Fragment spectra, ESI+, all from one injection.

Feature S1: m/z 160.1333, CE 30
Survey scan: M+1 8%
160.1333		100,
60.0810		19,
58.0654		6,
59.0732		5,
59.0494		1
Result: Composition C8H18NO2+; not identified further. Confidence 1.00. tR 262 s.
Peaks: 58.0654 C3H8N+; 59.0494 C3H7O+; 60.0810 C3H10N+; 160.1333 C8H18NO2+ (precursor)

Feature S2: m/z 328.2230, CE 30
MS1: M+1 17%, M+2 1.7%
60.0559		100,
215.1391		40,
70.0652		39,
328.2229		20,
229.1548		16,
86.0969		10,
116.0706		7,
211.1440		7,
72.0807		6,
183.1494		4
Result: Ion formula probably C16H30N3O4+. Confidence 0.89. tR 260 s.
Peaks: 70.0652 C4H8N+; 72.0807 C4H10N+; 86.0969 C5H12N+; 116.0706 C5H10NO2+; 183.1494 C10H19N2O+; 211.1440 C11H19N2O2+; 215.1391 C10H19N2O3+; 229.1548 C11H21N2O3+ loss of C5H9NO; 328.2229 C16H30N3O4+ (precursor)

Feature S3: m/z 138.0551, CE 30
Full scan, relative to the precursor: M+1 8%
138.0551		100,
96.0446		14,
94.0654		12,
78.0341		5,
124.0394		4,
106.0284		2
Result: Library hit: Homarine; C7H7NO2; [M+H]+; C[n+]1ccccc1C(=O)[O-]. tR 270 s.
Peaks: 78.0341 C5H4N+ loss of C2H4O2; 94.0654 C6H8N+ loss of CO2; 96.0446 C5H6NO+ loss of C2H2O; 124.0394 C6H6NO2+ loss of CH2; 138.0551 C7H8NO2+ (precursor)

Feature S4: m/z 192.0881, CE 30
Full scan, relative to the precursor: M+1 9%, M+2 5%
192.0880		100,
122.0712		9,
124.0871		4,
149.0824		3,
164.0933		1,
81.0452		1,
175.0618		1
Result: Ion C8H10N5O+, likely [M+H]+ of C8H9N5O; structure open. Confidence 0.91. tR 271 s.
Ranked candidates for C8H9N5O [M+H]+: 2-amino-6,7-dimethyl-4-hydroxypteridine, Cc1nc2nc(N)[nH]c(=O)c2nc1C: 18%; 4-imino-6,7-dimethyl-4aH-pteridin-2-one, CC1=NC2=NC(=O)NC(=N)C2N=C1C: 6%; none of these: 76%
Peaks: 81.0452 C4H5N2+; 122.0712 C6H8N3+ loss of C2H2N2O; 124.0871 C6H10N3+ loss of C2N2O; 149.0824 C7H9N4+ loss of HNCO; 164.0933 C7H10N5+ loss of CO; 175.0618 C8H7N4O+ loss of NH3; 192.0880 C8H10N5O+ (precursor)

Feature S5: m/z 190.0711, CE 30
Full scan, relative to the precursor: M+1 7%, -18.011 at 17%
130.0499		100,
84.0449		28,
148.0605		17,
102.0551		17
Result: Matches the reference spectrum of N-acetyl-dl-glutamic acid. Formula C7H11NO5, ion [M+H]+, structure CC(=O)NC(CCC(=O)O)C(=O)O. tR 272 s.
Peaks: 84.0449 C4H6NO+; 102.0551 C4H8NO2+ loss of C3H4O3; 130.0499 C5H8NO3+ loss of C2H4O2; 148.0605 C5H10NO4+ loss of C2H2O

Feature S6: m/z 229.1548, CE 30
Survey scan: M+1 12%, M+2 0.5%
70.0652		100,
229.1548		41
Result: Composition C11H21N2O3+; not identified further. Confidence 0.91. tR 270 s.
Ranked candidates for C11H20N2O3 [M+H]+: Pro-ile, CCC(C)C(NC(=O)C1CCCN1)C(=O)O: 25%; none of these: 75%
Peaks: 70.0652 C4H8N+; 229.1548 C11H21N2O3+ (precursor)

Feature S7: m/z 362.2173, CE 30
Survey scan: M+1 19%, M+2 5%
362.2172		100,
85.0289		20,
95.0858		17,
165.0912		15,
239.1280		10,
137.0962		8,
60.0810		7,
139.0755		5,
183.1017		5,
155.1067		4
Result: Composition C17H32NO7+; not identified further. Class: Fatty Acyls. Confidence 0.99. tR 271 s.
Peaks: 60.0810 C3H10N+; 85.0289 C4H5O2+; 95.0858 C7H11+; 137.0962 C9H13O+; 139.0755 C8H11O2+; 155.1067 C9H15O2+; 165.0912 C10H13O2+; 183.1017 C10H15O3+; 362.2172 C17H32NO7+ (precursor)

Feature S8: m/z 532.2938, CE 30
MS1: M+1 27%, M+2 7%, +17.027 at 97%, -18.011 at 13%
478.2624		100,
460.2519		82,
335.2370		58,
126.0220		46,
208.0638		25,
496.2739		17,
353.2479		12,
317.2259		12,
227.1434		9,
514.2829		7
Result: Ion C26H46NO8S+, likely [M+H]+ of C26H45NO8S; structure open. Confidence 0.94. tR 272 s.
Ranked candidates for C26H45NO8S [M+H]+: CC(CCC(=O)NCCS(=O)(=O)O)C1CCC2C3C(O)CC4C(O)C(O)CCC4(C)C3CC(O)C12C: 9%; CC(CCC(=O)NCCS(=O)(=O)O)C1CCC2(O)C3C(O)CC4CC(O)CC(O)C4(C)C3CCC12C: 5%; CC(CC(O)C(=O)NCCS(=O)(=O)O)C1CC(O)C2C3C(O)CC4CC(O)CCC4(C)C3CCC12C: 5%; CC(CCC(=O)NCCS(=O)(=O)O)C1CCC2C3C(O)C(O)C4CC(O)CCC4(C)C3CC(O)C12C (in silico): 3%; none of these: 78%
Peaks: 126.0220 C2H8NO3S+; 208.0638 C7H14NO4S+; 227.1434 C16H19O+; 317.2259 C24H29+; 335.2370 C24H31O+; 353.2479 C24H33O2+; 460.2519 C26H38NO4S+ loss of H8O4; 478.2624 C26H40NO5S+ loss of 3 H2O; 496.2739 C26H42NO6S+ loss of 2 H2O; 514.2829 C26H44NO7S+ loss of H2O

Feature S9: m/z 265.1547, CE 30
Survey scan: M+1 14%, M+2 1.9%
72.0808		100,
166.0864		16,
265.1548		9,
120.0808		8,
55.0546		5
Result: Neutral formula C14H20N2O3 ([M+H]+); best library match Valylphenylalanine, SMILES CC(C)C(N)C(=O)NC(Cc1ccccc1)C(=O)O. tR 258 s.
Peaks: 55.0546 C4H7+; 72.0808 C4H10N+ valine immonium; 120.0808 C8H10N+ phenylalanine immonium; 166.0864 C9H12NO2+ loss of C5H9NO; 265.1548 C14H21N2O3+ (precursor)

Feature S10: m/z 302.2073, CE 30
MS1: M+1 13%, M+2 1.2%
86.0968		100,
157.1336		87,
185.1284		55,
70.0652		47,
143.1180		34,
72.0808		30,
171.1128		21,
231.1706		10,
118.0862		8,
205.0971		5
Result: Ion C14H28N3O4+, likely [M+H]+ of C14H27N3O4; structure open. Confidence 0.98. tR 266 s.
Peaks: 70.0652 C4H8N+; 72.0808 C4H10N+; 86.0968 C5H12N+; 118.0862 C5H12NO2+; 143.1180 C7H15N2O+; 157.1336 C8H17N2O+; 171.1128 C8H15N2O2+; 185.1284 C9H17N2O2+; 231.1706 C11H23N2O3+ loss of C3H5NO

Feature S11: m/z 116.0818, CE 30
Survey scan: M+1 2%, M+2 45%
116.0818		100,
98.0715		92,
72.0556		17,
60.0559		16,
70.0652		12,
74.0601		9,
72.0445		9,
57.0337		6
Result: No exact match. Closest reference: 3-Guanidinopropionic acid, N=C(N)NCCC(=O)O ([M+H]+ 132.0768), shifted by -15.9949 (-O). Ion C4H10N3O+, neutral C4H9N3O. The formula is firmer than the structure. tR 271 s.
Peaks: 57.0337 C3H5O+ loss of CH5N3; 72.0445 C3H6NO+ loss of CH4N2; 74.0601 C3H8NO+ loss of CH2N2; 98.0715 C4H8N3+ loss of H2O; 116.0818 C4H10N3O+ (precursor)

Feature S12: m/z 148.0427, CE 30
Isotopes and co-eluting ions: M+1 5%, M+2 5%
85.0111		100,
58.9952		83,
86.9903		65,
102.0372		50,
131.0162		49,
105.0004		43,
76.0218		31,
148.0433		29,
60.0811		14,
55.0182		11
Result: Composition C5H10NO2S+; not identified further. Class: Carboxylic acids and derivatives. Confidence 1.00. tR 258 s.
Peaks: 55.0182 C3H3O+ loss of C2H7NOS; 58.9952 C2H3S+ loss of C3H7NO2; 60.0811 C3H10N+ loss of C2O2S; 76.0218 C2H6NS+ loss of C3H4O2; 85.0111 C4H5S+ loss of CH5NO2; 86.9903 C3H3OS+ loss of C2H7NO; 102.0372 C4H8NS+ loss of CH2O2; 105.0004 C3H5O2S+ loss of C2H5N; 131.0162 C5H7O2S+ loss of NH3; 148.0433 C5H10NO2S+ (precursor)

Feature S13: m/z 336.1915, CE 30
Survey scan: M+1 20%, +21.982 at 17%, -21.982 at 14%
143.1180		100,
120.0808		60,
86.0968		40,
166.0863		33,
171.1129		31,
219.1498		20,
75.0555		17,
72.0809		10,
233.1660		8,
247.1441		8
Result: Ion C17H26N3O4+, likely [M+H]+ of C17H25N3O4; structure open. Confidence 0.97. tR 264 s.
Ranked candidates for C17H25N3O4 [M+H]+: Gly-Leu-Phe, CC(C)CC(NC(=O)CN)C(=O)NC(Cc1ccccc1)C(=O)O: 20%; Leu-Gly-Phe, CC(C)CC(N)C(=O)NCC(=O)NC(Cc1ccccc1)C(=O)O: 5%; Val-Ala-Phe, CC(NC(=O)C(N)C(C)C)C(=O)NC(Cc1ccccc1)C(=O)O: 4%; none of these: 71%
Peaks: 72.0809 C4H10N+; 75.0555 C2H7N2O+; 86.0968 C5H12N+; 120.0808 C8H10N+; 143.1180 C7H15N2O+; 166.0863 C9H12NO2+; 171.1129 C8H15N2O2+; 219.1498 C13H19N2O+; 233.1660 C14H21N2O+; 247.1441 C14H19N2O2+ loss of C3H7NO2

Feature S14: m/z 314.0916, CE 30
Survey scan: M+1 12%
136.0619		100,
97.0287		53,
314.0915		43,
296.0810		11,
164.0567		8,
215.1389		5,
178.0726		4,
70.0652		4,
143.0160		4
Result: Tentative: 5'-Deoxy-5'-(methylsulfinyl)adenosine (C11H15N5O4S, [M+H]+), CS(=O)CC1OC(n2cnc3c(N)ncnc32)C(O)C1O, or a close isomer. tR 269 s.
Peaks: 70.0652 C4H8N+; 97.0287 C5H5O2+; 136.0619 C5H6N5+; 143.0160 C6H7O2S+; 164.0567 C6H6N5O+; 178.0726 C7H8N5O+; 314.0915 C11H16N5O4S+ (precursor)

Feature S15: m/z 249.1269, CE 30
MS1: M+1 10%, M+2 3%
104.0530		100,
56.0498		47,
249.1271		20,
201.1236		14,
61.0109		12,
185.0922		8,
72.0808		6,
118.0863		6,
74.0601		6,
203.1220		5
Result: met-val, C10H20N2O3S, [M+H]+, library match (level 2). SMILES CSCCC(N)C(=O)NC(C(=O)O)C(C)C. tR 275 s.
Peaks: 56.0498 C3H6N+; 61.0109 C2H5S+; 72.0808 C4H10N+ valine immonium; 74.0601 C3H8NO+; 104.0530 C4H10NS+; 118.0863 C5H12NO2+; 201.1236 C9H17N2O3+ loss of CH4S; 203.1220 C9H19N2OS+ loss of CH2O2; 249.1271 C10H21N2O3S+ (precursor)

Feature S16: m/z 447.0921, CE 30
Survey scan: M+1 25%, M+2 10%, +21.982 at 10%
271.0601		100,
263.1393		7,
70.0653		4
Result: Composition C21H19O11+; not identified further. Confidence 1.00. tR 257 s.
Peaks: 271.0601 C15H11O5+

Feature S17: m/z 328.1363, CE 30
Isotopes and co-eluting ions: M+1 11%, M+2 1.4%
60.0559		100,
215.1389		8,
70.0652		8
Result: Unknown. tR 263 s.

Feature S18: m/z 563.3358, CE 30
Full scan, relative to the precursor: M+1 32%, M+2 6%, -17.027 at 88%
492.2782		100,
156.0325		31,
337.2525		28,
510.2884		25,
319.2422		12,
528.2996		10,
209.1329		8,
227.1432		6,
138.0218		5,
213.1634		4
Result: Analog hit: Cys-CA | CC(CCC(=O)NC(CS)C(=O)O)C1CCC2C3C(O)CC4CC(O)CCC4(C)C3CC(O)C12C | [M+NH4]+ | delta +34.0055 | +H2O2. Ion C27H51N2O8S+, neutral C27H47NO8S. Most simply two hydroxyls across a double bond, position undetermined. Treat the relationship as a lead only. tR 267 s.
Peaks: 156.0325 C3H10NO4S+; 213.1634 C16H21+; 227.1432 C16H19O+; 492.2782 C27H42NO5S+ loss of H9NO3; 510.2884 C27H44NO6S+ loss of 2 H2O + NH3; 528.2996 C27H46NO7S+ loss of H2O + NH3

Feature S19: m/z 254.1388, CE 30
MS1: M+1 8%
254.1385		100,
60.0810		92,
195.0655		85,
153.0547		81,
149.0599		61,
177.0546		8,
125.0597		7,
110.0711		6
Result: Composition C13H20NO4+; not identified further. Class: Carboxylic acids and derivatives. Confidence 0.99. tR 257 s.
Peaks: 60.0810 C3H10N+; 125.0597 C7H9O2+; 149.0599 C9H9O2+; 153.0547 C8H9O3+; 177.0546 C10H9O3+ loss of C3H11NO; 195.0655 C10H11O4+ loss of C3H9N; 254.1385 C13H20NO4+ (precursor)

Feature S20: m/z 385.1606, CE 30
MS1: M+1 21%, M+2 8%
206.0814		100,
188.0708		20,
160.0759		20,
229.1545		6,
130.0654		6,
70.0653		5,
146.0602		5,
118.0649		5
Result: Ion C17H25N2O8+, likely [M+NH4]+ of C17H21NO8; structure open. Confidence 0.98. tR 269 s.
Ranked candidates for C17H21NO8 [M+NH4]+: O=C(O)C(Cc1c[nH]c2ccccc12)OC1OC(CO)C(O)C(O)C1O (in silico): 12%; none of these: 88%
Peaks: 70.0653 C4H8N+; 118.0649 C8H8N+; 130.0654 C9H8N+; 146.0602 C9H8NO+; 160.0759 C10H10NO+; 188.0708 C11H10NO2+; 206.0814 C11H12NO3+; 229.1545 C11H21N2O3+

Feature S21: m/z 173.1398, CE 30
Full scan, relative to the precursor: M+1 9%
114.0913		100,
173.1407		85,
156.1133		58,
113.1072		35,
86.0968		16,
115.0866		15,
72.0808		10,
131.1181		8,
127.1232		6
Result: [M+H]+ of C7H16N4O. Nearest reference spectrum Acetylagmatine, CC(=O)NCCCCN=C(N)N; the fit is partial, so an isomer is as likely. tR 266 s.
Peaks: 113.1072 C6H13N2+ loss of CH4N2O; 114.0913 C6H12NO+ loss of CH5N3; 115.0866 C5H11N2O+ loss of C2H6N2; 131.1181 C6H15N2O+ loss of CH2N2; 156.1133 C7H14N3O+ loss of NH3; 173.1407 C7H17N4O+ (precursor)

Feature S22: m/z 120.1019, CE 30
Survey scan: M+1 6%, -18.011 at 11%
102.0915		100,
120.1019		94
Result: Composition C5H14NO2+; not identified further. Confidence 1.00. tR 271 s.
Ranked candidates for C5H13NO2 [M+H]+: 1-hydroxy-2-(trimethylazaniumyl)ethanolate, C[N+](C)(C)CC([O-])O: 47%; none of these: 53%
Peaks: 102.0915 C5H12NO+ loss of H2O; 120.1019 C5H14NO2+ (precursor)

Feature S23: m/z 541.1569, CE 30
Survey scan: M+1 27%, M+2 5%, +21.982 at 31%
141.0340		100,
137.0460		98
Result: Formula C23H26F2N4O7S ([M+H]+), rings plus double bonds: 12. No structure assigned. tR 260 s.
Peaks: 137.0460 C5H5N4O+

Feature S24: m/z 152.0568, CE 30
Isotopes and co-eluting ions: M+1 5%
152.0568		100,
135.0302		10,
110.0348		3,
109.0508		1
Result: Composition C5H6N5O+; not identified further. Confidence 1.00. tR 269 s.
Peaks: 109.0508 C4H5N4+ loss of HNCO; 110.0348 C4H4N3O+ loss of CH2N2; 135.0302 C5H3N4O+ loss of NH3; 152.0568 C5H6N5O+ (precursor)

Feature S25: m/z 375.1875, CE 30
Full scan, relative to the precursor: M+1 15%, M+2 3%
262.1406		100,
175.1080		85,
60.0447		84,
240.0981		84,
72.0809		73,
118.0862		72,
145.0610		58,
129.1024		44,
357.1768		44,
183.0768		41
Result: Ion C15H27N4O7+, likely [M+H]+ of C15H26N4O7; structure open. Confidence 0.99. tR 274 s.
Ranked candidates for C15H26N4O7 [M+H]+: CC(=O)NC(C)C(=O)NC(CO)C(=O)NCC(=O)NC(C(=O)O)C(C)C (in silico): 20%; none of these: 80%
Peaks: 60.0447 C2H6NO+; 72.0809 C4H10N+; 118.0862 C5H12NO2+; 129.1024 C6H13N2O+; 145.0610 C5H9N2O3+; 175.1080 C7H15N2O3+; 183.0768 C8H11N2O3+; 240.0981 C10H14N3O4+; 262.1406 C10H20N3O5+; 357.1768 C15H25N4O6+ loss of H2O

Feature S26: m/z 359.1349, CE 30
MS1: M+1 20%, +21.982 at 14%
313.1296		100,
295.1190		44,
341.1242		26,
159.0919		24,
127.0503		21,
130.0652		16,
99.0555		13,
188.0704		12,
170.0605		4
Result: Ion C17H19N4O5+, likely [M+H]+ of C17H18N4O5; structure open. Confidence 0.89. tR 254 s.
Ranked candidates for C17H18N4O5 [M+H]+: CN1CC(=O)N(CC(=O)NC(Cc2c[nH]c3ccccc23)C(=O)O)C1=O (in silico): 9%; CC1NC(=O)N(CC(=O)NC(Cc2c[nH]c3ccccc23)C(=O)O)C1=O (in silico): 3%; none of these: 88%
Peaks: 99.0555 C4H7N2O+; 127.0503 C5H7N2O2+; 130.0652 C9H8N+; 159.0919 C10H11N2+; 170.0605 C11H8NO+; 188.0704 C11H10NO2+; 295.1190 C16H15N4O2+ loss of CH2O2 + H2O; 313.1296 C16H17N4O3+ loss of CH2O2; 341.1242 C17H17N4O4+ loss of H2O

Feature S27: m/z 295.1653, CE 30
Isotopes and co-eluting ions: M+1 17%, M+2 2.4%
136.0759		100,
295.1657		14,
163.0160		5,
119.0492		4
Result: [M+H]+ of C15H22N2O4: H-Tyr-Leu-OH, CC(C)CC(NC(=O)C(N)Cc1ccc(O)cc1)C(=O)O, or an isomer much like it. Class: Carboxylic acids and derivatives. Confidence 0.93. tR 255 s.
Ranked candidates for C15H22N2O4 [M+H]+: H-Tyr-Leu-OH, CC(C)CC(NC(=O)C(N)Cc1ccc(O)cc1)C(=O)O: 40%; H-Tyr-Ile-OH, CCC(C)C(NC(=O)C(N)Cc1ccc(O)cc1)C(=O)O: 9%; none of these: 51%
Peaks: 119.0492 C8H7O+; 136.0759 C8H10NO+; 295.1657 C15H23N2O4+ (precursor)

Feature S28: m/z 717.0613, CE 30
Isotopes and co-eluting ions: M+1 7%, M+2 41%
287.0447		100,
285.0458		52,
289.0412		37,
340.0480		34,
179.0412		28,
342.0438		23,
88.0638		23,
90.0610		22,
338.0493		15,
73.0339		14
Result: No annotation. tR 275 s.

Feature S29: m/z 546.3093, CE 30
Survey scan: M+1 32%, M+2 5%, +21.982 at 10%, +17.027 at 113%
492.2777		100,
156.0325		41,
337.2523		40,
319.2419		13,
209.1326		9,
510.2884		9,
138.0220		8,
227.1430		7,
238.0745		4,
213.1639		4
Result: Ion C27H48NO8S+, likely [M+H]+ of C27H47NO8S; structure open. Confidence 0.98. tR 268 s.
Ranked candidates for C27H47NO8S [M+H]+: CC(CCC(=O)NC(CO)CS(=O)(=O)O)C1CCC2C3C(O)CC4CC(O)CCC4(C)C3CC(O)C12C: 45%; CC(CCC(=O)NCC(O)CS(=O)(=O)O)C1CCC2C3C(O)CC4CC(O)CCC4(C)C3CC(O)C12C (in silico): 7%; none of these: 48%
Peaks: 138.0220 C3H8NO3S+; 156.0325 C3H10NO4S+; 209.1326 C16H17+; 213.1639 C16H21+; 227.1430 C16H19O+; 238.0745 C8H16NO5S+; 319.2419 C24H31+; 337.2523 C24H33O+; 492.2777 C27H42NO5S+ loss of 3 H2O; 510.2884 C27H44NO6S+ loss of 2 H2O

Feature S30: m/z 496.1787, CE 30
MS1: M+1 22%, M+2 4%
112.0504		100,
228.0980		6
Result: Unassigned. tR 259 s.

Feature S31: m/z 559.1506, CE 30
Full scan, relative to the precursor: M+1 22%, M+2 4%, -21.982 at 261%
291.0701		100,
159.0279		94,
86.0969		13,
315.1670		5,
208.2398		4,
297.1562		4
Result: Composition C20H24N8NaO10+; not identified further. Class: Purine nucleosides. Confidence 0.94. tR 262 s.
Peaks: 86.0969 C5H12N+; 159.0279 C5H4N4NaO+; 291.0701 C10H12N4NaO5+; 297.1562 C13H21N4O4+

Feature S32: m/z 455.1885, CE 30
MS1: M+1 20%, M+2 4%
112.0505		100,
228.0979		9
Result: Composition C18H27N6O8+; not identified further. Confidence 0.97. tR 254 s.
Ranked candidates for C9H13N3O4 [2M+H]+: Deoxycytidine, N=c1ccn(C2CC(O)C(CO)O2)c(O)n1: 30%; CC1OC(n2ccc(N)nc2=O)C(O)C1O: 3%; none of these: 67%
Peaks: 112.0505 C4H6N3O+; 228.0979 C9H14N3O4+

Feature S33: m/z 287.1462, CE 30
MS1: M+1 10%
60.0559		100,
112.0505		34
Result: Composition C10H19N6O4+; not identified further. Confidence 0.98. tR 260 s.
Peaks: 112.0505 C4H6N3O+

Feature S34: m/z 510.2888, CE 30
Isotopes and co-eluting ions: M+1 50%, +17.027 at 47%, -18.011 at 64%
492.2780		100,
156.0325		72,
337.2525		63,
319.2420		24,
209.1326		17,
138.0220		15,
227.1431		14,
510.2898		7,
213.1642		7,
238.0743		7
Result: Ion formula probably C27H44NO6S+. This ion alone may not settle the call. Confidence 0.72. tR 268 s.
Peaks: 138.0220 C3H8NO3S+; 156.0325 C3H10NO4S+; 209.1326 C16H17+; 213.1642 C16H21+; 227.1431 C16H19O+; 238.0743 C8H16NO5S+; 319.2420 C24H31+; 337.2525 C24H33O+; 492.2780 C27H42NO5S+ loss of H2O; 510.2898 C27H44NO6S+ (precursor)

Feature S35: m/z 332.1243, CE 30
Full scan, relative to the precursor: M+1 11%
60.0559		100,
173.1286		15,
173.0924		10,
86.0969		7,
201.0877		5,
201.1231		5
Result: Best formula C16H17N3O5 as [M+H]+; not identified further. tR 264 s.
Peaks: 86.0969 C5H12N+; 173.0924 C7H13N2O3+; 201.0877 C8H13N2O4+

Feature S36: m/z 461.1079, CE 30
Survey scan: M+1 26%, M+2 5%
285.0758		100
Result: Composition C22H21O11+; not identified further. Confidence 1.00. tR 270 s.
Peaks: 285.0758 C16H13O5+

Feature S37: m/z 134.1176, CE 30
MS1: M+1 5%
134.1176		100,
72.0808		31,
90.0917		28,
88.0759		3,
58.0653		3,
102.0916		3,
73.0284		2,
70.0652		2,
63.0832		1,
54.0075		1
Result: Composition C6H16NO2+; not identified further. Class: Organonitrogen compounds. Confidence 1.00. tR 264 s.
Ranked candidates: bis(2-hydroxyethyl)-dimethylazanium, C[N+](C)(CCO)CCO as [M]+: 46%; Ethyl diethanolamine, CCN(CCO)CCO as [M+H]+: 3%; none of these: 51%
Peaks: 58.0653 C3H8N+ loss of C3H8O2; 70.0652 C4H8N+ loss of C2H8O2; 72.0808 C4H10N+ loss of C2H6O2; 73.0284 C3H5O2+ loss of C3H11N; 88.0759 C4H10NO+ loss of C2H6O; 90.0917 C4H12NO+ loss of C2H4O; 102.0916 C5H12NO+ loss of CH4O; 134.1176 C6H16NO2+ (precursor)

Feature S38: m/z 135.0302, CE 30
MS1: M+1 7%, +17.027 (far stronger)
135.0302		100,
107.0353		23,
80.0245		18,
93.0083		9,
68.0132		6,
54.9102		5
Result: Composition C5H3N4O+; not identified further. Confidence 0.98. tR 274 s.
Peaks: 68.0132 C3H2NO+ loss of C2HN3; 80.0245 C3H2N3+ loss of C2HNO; 93.0083 C4HN2O+ loss of CH2N2; 107.0353 C4H3N4+ loss of CO; 135.0302 C5H3N4O+ (precursor)

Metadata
Acquired on: Thermo Q Exactive HF hybrid Orbitrap
Run type: pooled QC
Sample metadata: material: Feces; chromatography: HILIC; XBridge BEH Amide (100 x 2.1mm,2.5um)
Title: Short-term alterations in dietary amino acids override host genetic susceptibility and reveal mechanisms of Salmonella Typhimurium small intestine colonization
